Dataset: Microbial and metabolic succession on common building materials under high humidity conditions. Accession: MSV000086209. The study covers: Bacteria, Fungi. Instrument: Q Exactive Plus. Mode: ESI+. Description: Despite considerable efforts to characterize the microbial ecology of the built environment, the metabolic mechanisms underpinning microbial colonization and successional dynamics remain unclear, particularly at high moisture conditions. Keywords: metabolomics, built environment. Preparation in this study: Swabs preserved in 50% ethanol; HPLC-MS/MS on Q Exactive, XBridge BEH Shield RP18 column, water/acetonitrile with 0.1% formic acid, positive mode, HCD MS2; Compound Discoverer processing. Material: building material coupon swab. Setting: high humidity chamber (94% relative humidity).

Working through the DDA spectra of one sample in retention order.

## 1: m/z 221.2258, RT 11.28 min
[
67.0548 : 473 C5H7+
69.0704 : 86 C5H9+
81.0702 : 626 C6H9+
83.0857 : 59 C6H11+
87.0444 : 87
95.0857 : 999 C7H11+
109.1012 : 397 C8H13+
122.1114 : 44
123.1169 : 80 C9H15+ (loss of C7H14)
221.2268 : 56 C16H29+ (precursor)
]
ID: The ion is C16H29+.

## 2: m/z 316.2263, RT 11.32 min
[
57.0704 : 175 C4H9+
71.0859 : 110 C5H11+
81.0705 : 131 C6H9+
95.0859 : 317 C7H11+
97.1012 : 97 C7H13+
109.1012 : 99 C8H13+
187.1114 : 999 C13H15O+
188.1154 : 170
253.1936 : 581 C19H25+ (loss of CH5NO2)
299.2015 : 119 C20H27O2+ (loss of NH3)
]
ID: Likely formula C20H26O2 ([M+NH4]+, ion C20H30NO2+). Likely class: Prenol lipids.
Ranked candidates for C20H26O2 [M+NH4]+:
  CC(C)c1ccc2c(c1)CC1OC(=O)C3(C)CCCC2(C)C13 (0.13)
  CC(C)c1ccc2c(c1)CC(=O)C1C(C)(C=O)CCCC21C (0.07)
  none of these (0.80)

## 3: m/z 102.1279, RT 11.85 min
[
58.0659 : 113 C3H8N+ (loss of C3H8)
59.0736 : 27
60.0449 : 11
72.0813 : 15 C4H10N+ (loss of C2H6)
74.0970 : 129 C4H12N+ (loss of C2H4)
102.1279 : 999 C6H16N+ (precursor)
]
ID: Likely formula C6H15N ([M+H]+, ion C6H16N+).
Ranked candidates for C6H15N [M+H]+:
  Triethylamine, CCN(CC)CC (0.58)
  none of these (0.42)

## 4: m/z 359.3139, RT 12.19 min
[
57.0705 : 606 C4H9+
67.0547 : 370 C5H7+
71.0860 : 560 C5H11+
81.0702 : 699 C6H9+
83.0859 : 344 C6H11+
85.1015 : 337 C6H13+
95.0857 : 999 C7H11+
97.1013 : 354 C7H13+
109.1012 : 524 C8H13+
341.3031 : 420 C21H41O3+ (loss of H2O)
]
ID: MG 18:0, C21H42O4, [M+H]+ (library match).

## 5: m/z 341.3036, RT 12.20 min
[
57.0706 : 609 C4H9+
69.0704 : 214 C5H9+
71.0860 : 485 C5H11+
81.0703 : 371 C6H9+
83.0859 : 237 C6H11+
85.1016 : 281 C6H13+
95.0857 : 658 C7H11+
97.1014 : 219 C7H13+
109.1011 : 299 C8H13+
341.3043 : 999 C21H41O3+ (precursor)
]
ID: The ion is C21H41O3+.

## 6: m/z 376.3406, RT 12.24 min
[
57.0706 : 247
67.0548 : 201
71.0860 : 298 C5H11+
81.0703 : 449 C6H9+
83.0859 : 248 C6H11+
85.1015 : 195 C6H13+
95.0857 : 636 C7H11+
97.1014 : 306 C7H13+
109.1012 : 332 C8H13+
341.3032 : 999 C21H41O3+ (loss of H2O + NH3)
]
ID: [M+NH4]+ of MG 18:0, C21H42O4; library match, given at the level the spectrum supports.

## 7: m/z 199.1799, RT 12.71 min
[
69.0704 : 286 C5H9+
72.0448 : 63 C3H6NO+
72.9189 : 46
74.0969 : 999 C4H12N+
90.0239 : 47
100.0759 : 195 C5H10NO+ (loss of C6H13N)
111.1167 : 104 C8H15+ (loss of C3H8N2O)
142.8142 : 54
158.1543 : 51 C9H20NO+ (loss of C2H3N)
199.1794 : 431 C11H23N2O+ (precursor)
]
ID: Ion formula probably C11H23N2O+.
Ranked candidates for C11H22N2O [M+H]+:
  N-(2,2,6,6-tetramethylpiperidin-4-yl)acetamide, CC(=O)NC1CC(C)(C)NC(C)(C)C1 (0.14)
  3-cyclohexyl-1,1-diethylurea, CCN(CC)C(=O)NC1CCCCC1 (0.05)
  none of these (0.81)

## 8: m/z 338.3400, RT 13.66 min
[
69.0704 : 999 C5H9+
81.0703 : 774 C6H9+
83.0859 : 923 C6H11+
95.0857 : 830 C7H11+
97.1014 : 975 C7H13+
109.1012 : 582 C8H13+
114.0914 : 453 C6H12NO+
121.1010 : 500 C9H13+
135.1164 : 655 C10H15+
149.1322 : 446 C11H17+
]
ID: The ion is C22H44NO+. May be an in-source fragment.
